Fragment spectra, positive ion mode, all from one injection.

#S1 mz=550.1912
119.051|13
133.025|13
143.068|8
147.040|12
173.095|11 (C12H13O+)
175.014|8
175.039|39 (C10H7O3+)
176.041|12
177.054|31 (C10H9O3+)
179.070|12 (C10H11O3+)
205.049|61 (C11H9O4+)
206.051|14
206.070|8
207.065|100 (C11H11O4+)
208.065|18
217.039|8
271.052|14
303.063|10
308.070|8
334.086|17
343.081|9 (C18H15O7+)
352.106|31
353.098|11
355.121|17 (C13H23O11+)
369.119|11 (C17H21O9+)
385.126|14 (C21H21O7+)
394.155|8
550.190|18 (precursor)
Result: The ion is C26H32NO12+. RT = 160 s

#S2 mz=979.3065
175.039|10 (C10H7O3+)
176.043|5
207.065|100 (C11H11O4+)
208.067|19
303.084|18 (C16H15O6+)
345.098|6 (C18H17O7+)
351.108|4 (C17H19O8+)
353.119|4 (C24H17O3+)
369.118|18 (C17H21O9+)
370.129|6
449.144|6 (C22H25O10+)
497.172|4
515.176|4
Result: Ion C45H55O24+, likely [M+H]+ of C45H54O24; structure open. RT = 183 s

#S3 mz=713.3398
125.077|2
130.064|2 (C9H8N+)
159.091|23 (C10H11N2+)
170.062|2
195.111|4
204.114|3
209.094|3
212.140|6 (C10H18N3O2+)
215.081|2 (C12H11N2O2+)
234.132|3
256.145|10 (C15H18N3O+)
257.149|3
262.118|3 (C13H16N3O3+)
284.140|7 (C16H18N3O2+)
285.140|4
306.159|3 (C19H20N3O+)
398.218|3
469.223|2
528.261|4
545.250|3
588.303|3
614.306|5 (C33H40N7O5+ loss of C4H5NO2)
642.297|3 (C35H40N5O7+ loss of C2H5N3)
643.309|3
685.353|18
686.351|8
687.346|3
713.339|100 (precursor)
Result: Ion C37H45N8O7+, likely [M+H]+ of C37H44N8O7; structure open. Likely class: Carboxylic acids and derivatives. RT = 238 s.
Chance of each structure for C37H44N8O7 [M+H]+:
- CC1NC(=O)CNC(=O)CNC(=O)C(Cc2ccccc2)NC(=O)C(Cc2c[nH]c3ccccc23)NC(=O)C2CCCN2C(=O)C2CCCN2C1=O (in silico): 21%
- not listed: 79%

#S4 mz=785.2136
85.027|4 (C4H5O2+)
107.085|4 (C8H11+)
109.029|3
127.039|10 (C6H7O3+)
145.050|14 (C6H9O4+)
145.100|3
163.059|4 (C6H11O5+)
263.035|5
302.040|7
317.066|100 (C16H13O7+)
317.394|3
318.070|24
319.072|3
326.049|3
339.240|5
359.070|4
371.154|5 (C14H27O11+)
463.141|4
468.154|3
502.066|4
520.082|3
609.607|4
623.163|7
624.164|7
670.665|4
782.431|7
783.433|6
785.207|4 (precursor)
Result: Ion C34H41O21+, likely [M+H]+ of C34H40O21; structure open. RT = 152 s

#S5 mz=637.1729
127.039|5 (C6H7O3+)
301.032|3
316.057|29
317.062|7
331.082|100 (C17H15O7+)
332.086|19
634.355|12
635.346|4
637.177|75 (precursor)
Result: Ion C29H33O16+, likely [M+H]+ of C29H32O16; structure open. Likely class: Flavonoids. RT = 205 s

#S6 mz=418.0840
175.028|11
195.018|7
213.046|7
231.015|7
233.043|10
261.028|14
303.039|17
303.326|8
303.977|7
330.123|7 (C18H15F3N3+ loss of C2O2S)
331.044|8
332.049|29
333.057|7 (C18H12F3OS+ loss of C2H3N3O)
334.065|8
345.050|15 (C17H11F2N2O2S+ loss of C3H4FN)
345.841|10
346.079|11
347.077|100
348.083|19
367.070|44
368.073|9
376.086|15
378.085|8
383.092|6
387.085|49
389.106|10
396.091|14
418.089|45
Result: Ion C20H15F3N3O2S+; neutral C20H14F3N3O2S, RDBE 14; structure open. RT = 200 s

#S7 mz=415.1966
83.048|9 (C5H7O+)
93.069|31 (C7H9+)
94.070|8
110.993|9 (CH3O6+)
115.052|8
119.083|39
121.102|72 (C9H13+)
122.103|10
129.055|12 (C6H9O3+)
131.038|10
145.098|10
149.066|8
149.095|100 (C10H13O+)
150.096|16
167.105|72 (C10H15O2+)
177.060|11
181.049|10 (C9H9O4+)
251.128|8 (C14H19O4+)
283.153|19 (C15H23O5+)
293.136|32 (C16H21O5+)
309.128|13
311.147|89 (C16H23O6+)
312.150|28
317.120|12 (C14H21O8+ loss of C6H10O)
327.993|8
379.180|11
403.122|9
406.084|8
Result: The ion is C20H31O9+. RT = 187 s

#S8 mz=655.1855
147.067|3
177.054|7 (C10H9O3+)
271.065|4
317.026|3
332.052|14
337.105|5 (C20H17O5+)
347.076|100 (C17H15O8+)
348.077|16
509.129|7 (C23H25O13+)
510.139|7
635.138|5
Result: The ion is C29H35O17+. Likely class: Flavonoids. RT = 160 s

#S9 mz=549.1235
151.040|3 (C8H7O3+)
298.045|4
300.064|5
301.072|4 (C16H13O6+)
313.069|32 (C17H13O6+)
314.077|16
315.082|3
325.070|10 (C18H13O6+)
327.088|6 (C18H15O6+)
328.058|12
341.073|5 (C11H17O12+)
343.082|74 (C18H15O7+)
344.084|14
345.090|2
367.081|12 (C20H15O7+)
368.084|3
373.090|6 (C19H17O8+)
381.096|4 (C21H17O7+)
385.091|3 (C20H17O8+)
409.089|8 (C22H17O8+)
427.105|6
463.129|3
469.114|7 (C24H21O10+ loss of CH4O4)
487.124|6 (C24H23O11+ loss of CH2O3)
505.131|3
513.110|4
531.112|5 (C25H23O13+ loss of H2O)
549.123|100 (precursor)
Result: Ion C25H25O14+, likely [M+H]+ of C25H24O14; structure open. RT = 164 s

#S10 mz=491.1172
145.028|22 (C9H5O2+)
146.033|3
177.055|100 (C10H9O3+)
178.059|10
Result: The ion is C23H23O12+. Likely class: Cinnamic acids and derivatives. RT = 198 s

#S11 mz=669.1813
147.039|3
175.038|6 (C10H7O3+)
207.066|27 (C11H11O4+)
208.069|4
258.052|4
286.048|22
287.056|3
301.071|100 (C16H13O6+)
302.073|13
355.120|3
361.082|9 (C25H13O3+)
369.123|3
622.016|4
669.184|36 (precursor)
Result: Ion C33H33O15+, likely [M+H]+ of C33H32O15; structure open. Likely class: Flavonoids. RT = 220 s.
Chance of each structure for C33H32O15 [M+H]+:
- COc1cc(-c2cc(=O)c3c(O)cc(OC4OC(COC(=O)C=Cc5cc(OC)c(O)c(OC)c5)C(O)C(O)C4O)cc3o2)ccc1O (in silico): 15%
- COc1cc(C=CC(=O)OCC2OC(Oc3cc4oc(-c5ccc(O)cc5)cc(=O)c4c(O)c3OC)C(O)C(O)C2O)cc(OC)c1O: 5%
- COc1cc(C=CC(=O)OCC2OC(Oc3cc(OC)c4c(=O)cc(-c5ccc(O)c(O)c5)oc4c3)C(O)C(O)C2O)cc(OC)c1O (in silico): 4%
- not listed: 76%

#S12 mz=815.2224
127.036|5
177.053|4 (C10H9O3+)
271.083|5 (C12H15O7+)
332.048|3
347.076|100 (C17H15O8+)
348.078|11
653.170|15 (C29H33O17+)
654.168|10
811.419|7
Result: Ion C35H43O22+, likely [M+H]+ of C35H42O22; structure open. RT = 150 s.
Chance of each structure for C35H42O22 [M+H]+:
- COc1cc(-c2oc3c(OC)c(O)cc(O)c3c(=O)c2OC2OC(COC(=O)CC(C)(O)CC(=O)OC3OC(CO)C(O)C(O)C3O)C(O)C(O)C2O)ccc1O: 16%
- not listed: 84%

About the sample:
Organism: Citrus sinensis
Mass spectrometer: maXis 4G
Study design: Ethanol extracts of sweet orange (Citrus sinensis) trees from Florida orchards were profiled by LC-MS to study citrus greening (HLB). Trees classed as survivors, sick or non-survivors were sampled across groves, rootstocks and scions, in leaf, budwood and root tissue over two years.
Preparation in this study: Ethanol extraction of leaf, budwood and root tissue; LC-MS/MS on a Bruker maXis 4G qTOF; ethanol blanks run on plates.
Strain: Hamlin scion
Material: Leaf
Extract: ethanol
Data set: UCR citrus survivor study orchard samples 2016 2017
